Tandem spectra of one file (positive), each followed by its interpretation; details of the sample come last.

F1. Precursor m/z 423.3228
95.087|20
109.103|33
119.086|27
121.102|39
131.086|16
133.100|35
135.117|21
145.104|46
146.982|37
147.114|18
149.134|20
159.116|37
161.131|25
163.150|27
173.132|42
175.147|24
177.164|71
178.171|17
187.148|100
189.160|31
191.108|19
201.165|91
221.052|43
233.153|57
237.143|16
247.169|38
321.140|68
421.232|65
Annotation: Main product ions: 233.153 C15H21O2+, 201.165 C15H21+, 187.148 C14H19+, 177.164 C13H21+. Ion formula C29H43O2+; adduct and structure open. Estimated probability 0.96. Elutes at 6.9 min.

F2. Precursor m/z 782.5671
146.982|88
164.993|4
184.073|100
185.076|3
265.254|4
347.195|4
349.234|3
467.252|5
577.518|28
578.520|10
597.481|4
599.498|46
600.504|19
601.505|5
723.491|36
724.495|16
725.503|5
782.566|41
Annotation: Peaks explained: 725.503 C39H75NaO8P+, 723.491 C39H73NaO8P+, 467.252 C23H41NaO6P+, 146.982 C2H5NaO4P+. Ion formula C42H82NNaO8P+; adduct and structure open. Likely class: Glycerophospholipids. Estimated probability 1.00. Elutes at 7.0 min.

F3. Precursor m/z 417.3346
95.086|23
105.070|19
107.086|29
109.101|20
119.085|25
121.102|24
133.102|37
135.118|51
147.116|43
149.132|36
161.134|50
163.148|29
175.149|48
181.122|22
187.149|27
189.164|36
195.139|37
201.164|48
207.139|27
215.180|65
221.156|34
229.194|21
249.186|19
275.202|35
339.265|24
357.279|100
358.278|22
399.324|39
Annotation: Peaks explained: 357.279 C24H37O2+, 215.180 C16H23+. Ion formula C27H45O3+; adduct and structure open. Likely class: Steroids and steroid derivatives. Estimated probability 1.00. Elutes at 7.0 min.

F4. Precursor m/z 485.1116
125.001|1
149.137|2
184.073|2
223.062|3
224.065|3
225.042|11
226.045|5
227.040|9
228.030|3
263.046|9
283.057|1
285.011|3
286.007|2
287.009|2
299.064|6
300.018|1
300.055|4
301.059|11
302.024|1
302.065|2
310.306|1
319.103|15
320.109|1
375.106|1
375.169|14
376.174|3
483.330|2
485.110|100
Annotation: Ion formula C23H21F3N2NaO3S+; adduct and structure open. Another ion of the same compound would help confirm this. Estimated probability 0.90. Elutes at 7.1 min.

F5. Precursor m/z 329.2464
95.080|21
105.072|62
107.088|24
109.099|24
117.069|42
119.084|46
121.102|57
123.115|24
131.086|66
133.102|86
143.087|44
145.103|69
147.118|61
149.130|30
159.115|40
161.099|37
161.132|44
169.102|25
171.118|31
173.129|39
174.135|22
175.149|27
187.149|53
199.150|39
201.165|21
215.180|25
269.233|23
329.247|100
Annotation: Peaks explained: 187.149 C14H19+, 147.118 C11H15+, 145.103 C11H13+, 133.102 C10H13+, 131.086 C10H11+, 121.102 C9H13+. Ion formula C22H33O2+; adduct and structure open. Estimated probability 1.00. Elutes at 7.2 min.

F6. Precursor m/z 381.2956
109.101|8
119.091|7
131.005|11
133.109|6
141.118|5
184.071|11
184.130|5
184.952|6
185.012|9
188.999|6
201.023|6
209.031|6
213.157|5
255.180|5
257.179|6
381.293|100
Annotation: No annotation. Elutes at 7.7 min.

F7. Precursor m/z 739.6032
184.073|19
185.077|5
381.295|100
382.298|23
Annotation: Ion formula C42H84NaO8+; adduct and structure open. Estimated probability 0.96. Elutes at 7.7 min.

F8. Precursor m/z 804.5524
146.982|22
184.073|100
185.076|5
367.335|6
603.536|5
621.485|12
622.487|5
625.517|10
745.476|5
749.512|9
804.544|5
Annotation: Lipid PC 38:7 (C46H78NO8P, [M+H]+); chains and positions are not fixed. Estimated probability 0.93. Elutes at 7.9 min.

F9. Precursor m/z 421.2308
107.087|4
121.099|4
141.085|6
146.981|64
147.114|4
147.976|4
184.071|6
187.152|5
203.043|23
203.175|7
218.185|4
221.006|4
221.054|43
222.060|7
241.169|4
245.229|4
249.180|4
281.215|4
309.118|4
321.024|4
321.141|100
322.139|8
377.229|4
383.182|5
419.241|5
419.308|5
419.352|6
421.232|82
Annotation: Assigned ions: 321.141 C12H27NaO6P+, 146.981 C2H5NaO4P+. Likely formula C18H39O7P ([M+Na]+, ion C18H39NaO7P+). Estimated probability 0.95. Elutes at 7.9 min.
Chance of each structure for C18H39O7P [M+Na]+: Tri(butoxyethyl)phosphate, CCCCOCCOP(=O)(OCCOCCCC)OCCOCCCC 0.16 | other 0.84

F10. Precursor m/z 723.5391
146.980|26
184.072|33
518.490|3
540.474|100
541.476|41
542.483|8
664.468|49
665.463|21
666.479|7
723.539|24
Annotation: Peaks explained: 665.463 C35H67N2NaO6P+, 664.468 C36H68NNaO6P+. Likely formula C39H77N2O6P ([M+Na]+, ion C39H77N2NaO6P+). Estimated probability 0.99. Elutes at 8.1 min.

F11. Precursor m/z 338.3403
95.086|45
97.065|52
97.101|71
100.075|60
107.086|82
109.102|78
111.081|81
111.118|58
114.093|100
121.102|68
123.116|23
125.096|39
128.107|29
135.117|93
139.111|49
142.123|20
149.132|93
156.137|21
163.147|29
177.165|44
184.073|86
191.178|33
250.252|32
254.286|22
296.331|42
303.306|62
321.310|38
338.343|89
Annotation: Main product ions: 135.117 C10H15+, 114.093 C6H12NO+. C22H43NO, [M+H]+: FA 22:1 amide or an isomer (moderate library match). Class: fatty acid amide. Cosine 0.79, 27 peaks. Elutes at 8.3 min.

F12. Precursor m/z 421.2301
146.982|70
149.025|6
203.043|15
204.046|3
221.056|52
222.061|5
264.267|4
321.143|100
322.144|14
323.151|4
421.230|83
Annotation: Likely formula C18H39O7P ([M+Na]+, ion C18H39NaO7P+). Likely class: Organic phosphoric acids and derivatives. Estimated probability 0.98. Elutes at 8.5 min.
Chance of each structure for C18H39O7P [M+Na]+: Tri(butoxyethyl)phosphate, CCCCOCCOP(=O)(OCCOCCCC)OCCOCCCC 0.17 | other 0.83

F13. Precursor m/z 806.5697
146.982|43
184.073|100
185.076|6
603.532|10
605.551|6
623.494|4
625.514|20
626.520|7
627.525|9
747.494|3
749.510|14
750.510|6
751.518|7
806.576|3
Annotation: Fragment formulas: 751.518 C43H76O8P+, 749.510 C43H74O8P+, 184.073 C5H15NO4P+. Likely formula C46H80NO8P ([M+H]+, ion C46H81NO8P+). Likely class: Glycerophospholipids. Estimated probability 0.92. Elutes at 8.5 min.

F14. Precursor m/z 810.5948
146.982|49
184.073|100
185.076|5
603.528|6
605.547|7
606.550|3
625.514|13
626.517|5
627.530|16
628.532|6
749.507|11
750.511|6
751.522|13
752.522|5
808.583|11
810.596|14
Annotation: Fragment formulas: 752.522 C42H75NO8P+, 751.522 C43H76O8P+. Likely formula C46H84NO8P ([M+H]+, ion C46H85NO8P+). Estimated probability 0.96. Elutes at 8.5 min.

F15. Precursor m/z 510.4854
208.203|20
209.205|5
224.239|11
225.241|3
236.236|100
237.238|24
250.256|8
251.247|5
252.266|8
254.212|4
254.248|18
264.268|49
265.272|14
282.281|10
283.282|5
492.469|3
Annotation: Peaks explained: 282.281 C18H36NO+, 264.268 C18H34N+, 254.248 C16H32NO+, 252.266 C17H34N+, 236.236 C16H30N+, 224.239 C15H30N+. Cer 32:1;O2, C32H63NO3, [M+H]+; ceramide by its class-specific fragments. Only the total of carbons and double bonds is known. Elutes at 9.0 min.

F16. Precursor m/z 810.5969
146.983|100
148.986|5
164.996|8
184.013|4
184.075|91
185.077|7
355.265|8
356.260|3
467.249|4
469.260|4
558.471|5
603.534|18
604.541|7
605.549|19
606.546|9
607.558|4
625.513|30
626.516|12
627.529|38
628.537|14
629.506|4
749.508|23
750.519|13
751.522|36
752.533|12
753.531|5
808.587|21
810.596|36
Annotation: Peaks explained: 751.522 C41H77NaO8P+, 355.265 C24H35O2+. Ion formula C44H86NNaO8P+; adduct and structure open. Estimated probability 0.95. Elutes at 9.1 min.

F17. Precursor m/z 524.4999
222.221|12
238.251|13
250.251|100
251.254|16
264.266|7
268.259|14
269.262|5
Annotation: Main product ions: 250.251 C17H32N+, 238.251 C16H32N+, 222.221 C15H28N+. Likely formula C33H65NO3 ([M+H]+, ion C33H66NO3+). Likely class: Sphingolipids. Estimated probability 0.99. Elutes at 9.2 min.

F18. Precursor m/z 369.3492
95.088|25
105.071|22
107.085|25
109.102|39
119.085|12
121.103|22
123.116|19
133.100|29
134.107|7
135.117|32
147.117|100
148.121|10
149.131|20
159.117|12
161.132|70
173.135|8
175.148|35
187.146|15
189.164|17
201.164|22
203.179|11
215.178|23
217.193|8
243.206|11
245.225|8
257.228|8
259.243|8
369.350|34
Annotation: Ion formula C27H45+; adduct and structure open. Estimated probability 1.00. Elutes at 9.2 min.

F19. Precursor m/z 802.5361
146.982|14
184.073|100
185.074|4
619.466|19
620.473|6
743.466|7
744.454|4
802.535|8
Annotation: Ion formula C44H78NNaO8P+; adduct and structure open. Likely class: Glycerophospholipids. Estimated probability 0.94. Elutes at 9.3 min.

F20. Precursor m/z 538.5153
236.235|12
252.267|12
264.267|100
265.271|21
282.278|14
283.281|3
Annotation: Fragments: 282.278 C18H36NO+, 264.267 C18H34N+, 236.235 C16H30N+. Lipid: Cer 18:1;O2/16:0 (C34H67NO3, [M+H]+). Elutes at 9.4 min.

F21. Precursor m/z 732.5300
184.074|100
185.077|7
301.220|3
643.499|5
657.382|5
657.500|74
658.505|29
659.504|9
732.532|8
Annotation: Not annotated. Elutes at 9.4 min.

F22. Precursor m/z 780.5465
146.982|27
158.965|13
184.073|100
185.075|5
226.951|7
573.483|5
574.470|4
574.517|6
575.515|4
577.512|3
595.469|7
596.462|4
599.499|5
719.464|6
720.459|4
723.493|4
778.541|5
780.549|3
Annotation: Likely formula C44H78NO8P ([M+H]+, ion C44H79NO8P+). Likely class: Glycerophospholipids. Estimated probability 0.92. Elutes at 9.7 min.

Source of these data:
Source given for the study: animalia
Mass spectrometer: maXis
Preparation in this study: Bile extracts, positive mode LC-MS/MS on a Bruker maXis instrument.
Method: positive mode LC-MS/MS, maXis
Material: bile
Dataset: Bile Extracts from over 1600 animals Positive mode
Keywords: Bile Acids, Animals, Bile Salts
